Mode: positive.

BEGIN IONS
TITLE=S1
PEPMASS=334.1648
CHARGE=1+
107.0491 32 C7H7O+
133.0646 44 C9H9O+
145.0648 8 C10H9O+
161.0593 6 C10H9O2+
187.0756 22 C12H11O2+
205.0856 13 C12H13O3+
239.1071 5 C16H15O2+ (C2H9NO3 lost)
263.1064 18 C18H15O2+ (H9NO3 lost)
281.1170 100 C18H17O3+ (2 H2O + NH3 lost)
END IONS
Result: Composition C18H24NO5+; not identified further. Estimated probability 1.00. Elutes at 199 s.

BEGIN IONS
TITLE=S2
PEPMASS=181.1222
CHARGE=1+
57.0703 10 C4H9+
83.0492 15 C5H7O+ (C6H10O lost)
95.0489 6 C6H7O+ (C5H10O lost)
97.0648 6 C6H9O+ (C5H8O lost)
107.0854 4 C8H11+ (C3H6O2 lost)
121.1010 10
125.0596 38 C7H9O2+ (C4H8 lost)
145.1009 7 C11H13+ (2 H2O lost)
163.1116 100 C11H15O+ (H2O lost)
181.1219 39 C11H17O2+ precursor
END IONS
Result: Likely formula C11H16O2 ([M+H]+, ion C11H17O2+). Estimated probability 0.95. Elutes at 158 s.
Candidates for C11H16O2 [M+H]+, with the chance of each: 9% 3-methyl-1-(7-oxabicyclo[2.2.1]heptan-2-yl)but-2-en-1-one, CC(C)=CC(=O)C1CC2CCC1O2; 6% 2,2-dimethyl-5,6,7,8-tetrahydro-3H-chromen-4-one, CC1(C)CC(=O)C2=C(CCCC2)O1; 3% CC(C)=CC(=O)CC1CCCC1=O (in silico); 82% none of these

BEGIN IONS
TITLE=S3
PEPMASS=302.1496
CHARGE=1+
70.0654 12
114.0549 20
116.0704 13
130.0649 14
132.0807 15 C9H10N+
143.1174 7
144.0807 18 C10H10N+
150.0633 10
159.0915 100 C10H11N2+
170.0602 32 C11H8NO+
285.1230 41 C16H17N2O3+ (NH3 lost)
END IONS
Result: C16H19N3O3, [M+H]+: trp-pro or an isomer (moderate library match). NC(Cc1c[nH]c2ccccc12)C(=O)N1CCCC1C(=O)O. Belongs to Organic acids and derivatives > Carboxylic acids and derivatives. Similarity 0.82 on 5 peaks. Elutes at 155 s.

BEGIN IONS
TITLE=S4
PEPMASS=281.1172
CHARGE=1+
107.0491 39 C7H7O+
121.0649 9 C8H9O+
123.0439 92 C7H7O2+
133.0646 14 C9H9O+
137.0597 17 C8H9O2+
145.0649 7 C10H9O+
149.0594 12 C9H9O2+
157.0648 5 C11H9O+
161.0595 4 C10H9O2+
171.0803 16 C12H11O+
172.0880 6
187.0747 4 C12H11O2+ (C6H6O lost)
226.0616 5
235.0747 6 C16H11O2+ (C2H6O lost)
239.0708 8 C15H11O3+ (C3H6 lost)
252.0776 7
253.0854 7 C16H13O3+ (C2H4 lost)
263.1070 10 C18H15O2+ (H2O lost)
266.0931 6
281.1167 100 C18H17O3+ precursor
END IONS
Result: Composition C18H17O3+; not identified further. Estimated probability 1.00. Elutes at 188 s.

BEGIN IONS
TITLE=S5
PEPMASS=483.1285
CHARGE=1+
123.0439 7 C7H7O2+
133.0648 5 C9H9O+
137.0596 100 C8H9O2+
149.0598 15 C9H9O2+
163.0387 5 C9H7O3+
177.0545 84 C10H9O3+
285.0763 6 C16H13O5+
299.0547 8 C16H11O6+
303.0849 5
341.0644 6 C18H13O7+
END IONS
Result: Likely formula C25H22O10 ([M+H]+, ion C25H23O10+). Estimated probability 0.96. Elutes at 201 s.

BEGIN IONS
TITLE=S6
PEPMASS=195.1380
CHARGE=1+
58.0656 7
79.0543 25 C6H7+
81.0701 58 C6H9+
91.0542 7 C7H7+
93.0698 35 C7H9+
95.0857 7 C7H11+
101.0600 8 C5H9O2+ (C7H10 lost)
107.0855 21 C8H11+ (C4H8O2 lost)
113.9635 6
119.0855 14 C9H11+ (C3H8O2 lost)
121.1011 100
135.0438 19
135.1168 63
136.0474 30
145.1012 43 C11H13+ (CH6O2 lost)
149.1322 5
153.0909 26 C9H13O2+ (C3H6 lost)
163.0392 24
163.1116 40 C11H15O+ (CH4O lost)
195.1377 10 C12H19O2+ precursor
END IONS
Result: Composition C12H19O2+; not identified further. Estimated probability 1.00. Elutes at 200 s.

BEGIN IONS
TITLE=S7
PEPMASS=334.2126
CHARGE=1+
86.0601 8 C4H8NO+
98.0599 17 C5H8NO+
114.0916 6 C6H12NO+
124.0755 77 C7H10NO+
164.1069 100 C10H14NO+
209.1283 30 C11H17N2O2+
249.1595 25 C14H21N2O2+ (C4H7NO lost)
260.1211 5
292.1474 11
303.1289 12
END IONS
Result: Likely formula C18H27N3O3 ([M+H]+, ion C18H28N3O3+). Estimated probability 0.91. Elutes at 171 s.
Candidates for C18H27N3O3 [M+H]+, with the chance of each: 7% O=C1CCCN1C=CCC(CCN1CCCC1=O)N1CCCC1=O (in silico); 3% O=C1CCCN1C1CC(N2CCCC2=O)CC(N2CCCC2=O)C1 (in silico); 90% none of these

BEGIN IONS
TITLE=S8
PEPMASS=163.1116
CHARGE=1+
79.0543 6 C6H7+ (C5H8O lost)
81.0701 4 C6H9+ (C5H6O lost)
91.0545 3 C7H7+ (C4H8O lost)
93.0698 7 C7H9+ (C4H6O lost)
95.0490 7 C6H7O+ (C5H8 lost)
105.0700 5 C8H9+ (C3H6O lost)
107.0493 3 C7H7O+ (C4H8 lost)
107.0855 13 C8H11+ (C3H4O lost)
116.9660 8
117.0699 5 C9H9+ (C2H6O lost)
119.0853 8 C9H11+ (C2H4O lost)
121.1011 14
131.0489 4
135.0437 6
135.0803 4 C9H11O+ (C2H4 lost)
135.1166 13
139.1060 3
139.9818 12
140.0307 4
145.1012 19 C11H13+ (H2O lost)
163.1115 100 C11H15O+ precursor
END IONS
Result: Composition C11H15O+; not identified further. Estimated probability 1.00. Elutes at 160 s.

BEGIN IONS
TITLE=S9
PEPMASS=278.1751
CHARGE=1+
74.0602 8 C3H8NO+
145.0642 3 C10H9O+
149.0594 4 C9H9O2+
159.1166 4 C12H15+
163.0755 14 C10H11O2+
177.0545 37 C10H9O3+
187.1115 11 C13H15O+ (C3H9NO2 lost)
197.0961 7 C14H13O+ (C2H11NO2 lost)
205.1222 61 C13H17O2+ (C3H7NO lost)
215.1068 6 C14H15O2+ (C2H9NO lost)
233.1170 9 C14H17O3+ (C2H7N lost)
278.1749 100 C16H24NO3+ precursor
END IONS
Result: Composition C16H24NO3+; not identified further. Estimated probability 0.99. Elutes at 185 s.

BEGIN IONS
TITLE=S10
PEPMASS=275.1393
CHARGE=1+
57.9307 7
84.0809 49 C5H10N+
101.0596 11 C5H9O2+
112.0757 100 C6H10NO+
123.0437 9 C7H7O2+
130.0863 88 C6H12NO2+
139.0388 32 C7H7O3+
140.0706 98 C7H10NO2+
149.0600 11 C9H9O2+
156.9946 7
181.9402 7
257.0821 8
257.1288 63 C15H17N2O2+ (H2O lost)
275.1389 19 C15H19N2O3+ precursor
END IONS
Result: Likely formula C15H18N2O3 ([M+H]+, ion C15H19N2O3+). Estimated probability 0.95. Elutes at 149 s.
Candidates for C15H18N2O3 [M+H]+, with the chance of each: 10% O=C(O)CCCCNCC(=O)c1c[nH]c2ccccc12 (in silico); 90% none of these

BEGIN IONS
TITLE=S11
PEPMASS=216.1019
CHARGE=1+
107.0490 100 C7H7O+
110.0600 96 C6H8NO+
122.0599 52 C7H8NO+ (C6H6O lost)
216.1016 5 C13H14NO2+ precursor
END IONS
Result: Likely formula C13H13NO2 ([M+H]+, ion C13H14NO2+). Estimated probability 0.99. Elutes at 161 s.

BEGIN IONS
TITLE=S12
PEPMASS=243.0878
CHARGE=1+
172.0867 18 C10H10N3+ (C2HNO2 lost)
174.1026 1
190.0969 1
198.0657 2 C11H8N3O+ (CH3NO lost)
200.0816 3 C11H10N3O+ (HNCO lost)
216.0767 16 C11H10N3O2+ (HCN lost)
218.0926 1
243.0874 100 C12H11N4O2+ precursor
END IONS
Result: C12H10N4O2, seen as [M+H]+. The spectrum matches lumichrome, Cc1cc2nc3[nH]c(=O)[nH]c(=O)c3nc2cc1C (MSI level 2). (Pteridines and derivatives). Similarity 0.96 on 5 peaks. Elutes at 196 s.

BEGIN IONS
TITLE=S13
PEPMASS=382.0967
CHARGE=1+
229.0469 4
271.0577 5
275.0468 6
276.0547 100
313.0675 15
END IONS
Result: No confident match or formula. Elutes at 179 s.

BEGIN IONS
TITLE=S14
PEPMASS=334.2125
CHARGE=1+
86.0601 83 C4H8NO+
123.0441 14 C7H7O2+
124.0471 7
154.0496 6 C7H8NO3+
164.1069 100 C10H14NO+
249.1604 32 C14H21N2O2+ (C4H7NO lost)
287.2591 7
298.1155 10
309.9820 6
334.2118 83 C18H28N3O3+ precursor
END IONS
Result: Likely formula C18H27N3O3 ([M+H]+, ion C18H28N3O3+). Estimated probability 0.80. Elutes at 148 s.

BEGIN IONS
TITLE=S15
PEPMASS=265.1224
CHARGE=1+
107.0491 100 C7H7O+
121.0647 27 C8H9O+
133.0647 40 C9H9O+
145.0648 8 C10H9O+
157.0645 5 C11H9O+
171.0802 17 C12H11O+ (C6H6O lost)
210.0672 6
219.0807 6 C16H11O+ (C2H6O lost)
223.0753 7 C15H11O2+ (C3H6 lost)
236.0835 7
237.0910 10 C16H13O2+ (C2H4 lost)
247.1117 5 C18H15O+ (H2O lost)
250.0984 8
265.1216 75 C18H17O2+ precursor
END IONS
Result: Composition C18H17O2+; not identified further. Estimated probability 1.00. Elutes at 192 s.

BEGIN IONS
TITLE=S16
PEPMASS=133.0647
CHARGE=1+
57.8951 2
70.0652 3
72.9372 3
79.0544 4 C6H7+ (C3H2O lost)
89.0017 2
91.0543 4 C7H7+ (C2H2O lost)
105.0698 49 C8H9+ (CO lost)
133.0648 100 C9H9O+ precursor
END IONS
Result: Composition C9H9O+; not identified further. Estimated probability 1.00. Elutes at 171 s.

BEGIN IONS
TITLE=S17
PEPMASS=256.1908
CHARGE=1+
56.0499 7 C3H6N+
62.0603 3 C2H8NO+
74.0602 54 C3H8NO+
81.0698 3 C6H9+
95.0855 4 C7H11+
109.1010 3 C8H13+
121.1010 4
125.0596 16 C7H9O2+
149.1323 6
151.1479 3 C11H19+
167.1431 6 C11H19O+ (C3H7NO2 lost)
185.0707 3
195.1378 12 C12H19O2+ (C2H7NO lost)
210.1855 3 C13H24NO+ (CH2O2 lost)
213.0654 7
238.1801 14 C14H24NO2+ (H2O lost)
256.1905 100 C14H26NO3+ precursor
END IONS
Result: Likely formula C14H25NO3 ([M+H]+, ion C14H26NO3+). Estimated probability 0.82. Elutes at 176 s.

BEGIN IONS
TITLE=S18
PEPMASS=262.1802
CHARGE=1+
87.0441 21 C4H7O2+
176.1433 60 C12H18N+ (C4H6O2 lost)
262.1800 100 C16H24NO2+ precursor
END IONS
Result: Composition C16H24NO2+; not identified further. Estimated probability 0.94. Elutes at 204 s.

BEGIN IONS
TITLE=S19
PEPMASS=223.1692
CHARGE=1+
59.0371 5
67.0546 9 C5H7+
71.0495 5 C4H7O+
81.0700 39 C6H9+
83.0854 9 C6H11+
93.0699 17 C7H9+
95.0854 100 C7H11+
98.0603 6
107.0854 39 C8H11+
109.1008 38 C8H13+
111.0802 6 C7H11O+
112.0754 5
121.1010 17
123.1163 24
135.1165 6
138.0911 15
163.1476 43 C12H19+ (C2H4O2 lost)
177.1638 10 C13H21+ (CH2O2 lost)
179.0547 6
199.2038 5
205.1586 13 C14H21O+ (H2O lost)
223.1672 26 C14H23O2+ precursor
END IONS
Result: Composition C14H23O2+; not identified further. Estimated probability 0.99. Elutes at 157 s.

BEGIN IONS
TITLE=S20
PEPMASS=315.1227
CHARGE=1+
123.0440 100 C7H7O2+
137.0597 23 C8H9O2+
149.0596 11 C9H9O2+
161.0597 8 C10H9O2+
174.0677 4
175.0751 9 C11H11O2+
187.0754 11 C12H11O2+
268.0732 5
279.1008 7 C18H15O3+ (2 H2O lost)
285.1124 6 C17H17O4+ (CH2O lost)
297.1121 41 C18H17O4+ (H2O lost)
315.1207 9 C18H19O5+ precursor
END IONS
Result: Likely formula C18H18O5 ([M+H]+, ion C18H19O5+). Estimated probability 0.74. Elutes at 145 s.

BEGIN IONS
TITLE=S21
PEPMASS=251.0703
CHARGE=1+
69.0336 6 C4H5O+
105.0698 4
109.0647 7
205.0646 18 C15H9O+ (CH2O2 lost)
223.0752 92 C15H11O2+ (CO lost)
233.0596 14 C16H9O2+ (H2O lost)
251.0701 100 C16H11O3+ precursor
END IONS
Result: Composition C16H11O3+; not identified further. Estimated probability 1.00. Elutes at 192 s.

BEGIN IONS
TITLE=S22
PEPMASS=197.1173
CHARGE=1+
66.8809 5
93.0700 15 C7H9+
107.0853 46 C8H11+ (C3H6O3 lost)
133.1009 38
135.1166 57
137.0957 13 C9H13O+ (C2H4O2 lost)
161.0961 26 C11H13O+ (2 H2O lost)
179.1066 100 C11H15O2+ (H2O lost)
197.1173 77 C11H17O3+ precursor
END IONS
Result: [M+H]+, C11H16O3, CC1(C)CC(O)CC2(C)OC(=O)C=C12, Loliolide [level 2]. Class: Benzofurans. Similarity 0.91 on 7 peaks. Elutes at 168 s.

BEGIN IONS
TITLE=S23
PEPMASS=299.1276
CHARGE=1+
107.0490 11 C7H7O+
121.0647 4 C8H9O+
123.0440 100 C7H7O2+
133.0646 7 C9H9O+
137.0597 7 C8H9O2+
145.0646 13 C10H9O+
149.0597 6 C9H9O2+
159.0806 4 C11H11O+
171.0805 7 C12H11O+
189.0907 4 C12H13O2+
281.1171 26 C18H17O3+ (H2O lost)
299.1287 7 C18H19O4+ precursor
END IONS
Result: Composition C18H19O4+; not identified further. Estimated probability 1.00. Elutes at 188 s.

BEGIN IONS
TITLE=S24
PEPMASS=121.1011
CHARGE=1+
55.0547 6 C4H7+ (C5H6 lost)
67.0545 37 C5H7+ (C4H6 lost)
79.0544 69 C6H7+ (C3H6 lost)
84.9597 8
91.0543 8 C7H7+ (C2H6 lost)
93.0698 93 C7H9+ (C2H4 lost)
95.0490 6
97.0076 10
99.0026 4
105.0697 7 C8H9+ (CH4 lost)
121.1011 100
END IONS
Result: Composition C9H13+; not identified further. Estimated probability 1.00. Elutes at 164 s.

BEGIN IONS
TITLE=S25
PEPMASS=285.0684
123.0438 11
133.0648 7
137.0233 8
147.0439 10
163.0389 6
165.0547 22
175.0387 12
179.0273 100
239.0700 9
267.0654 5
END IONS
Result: Unknown. Elutes at 188 s.

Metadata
Source given for the study: environmental samples
Instrument: Q Exactive
Method: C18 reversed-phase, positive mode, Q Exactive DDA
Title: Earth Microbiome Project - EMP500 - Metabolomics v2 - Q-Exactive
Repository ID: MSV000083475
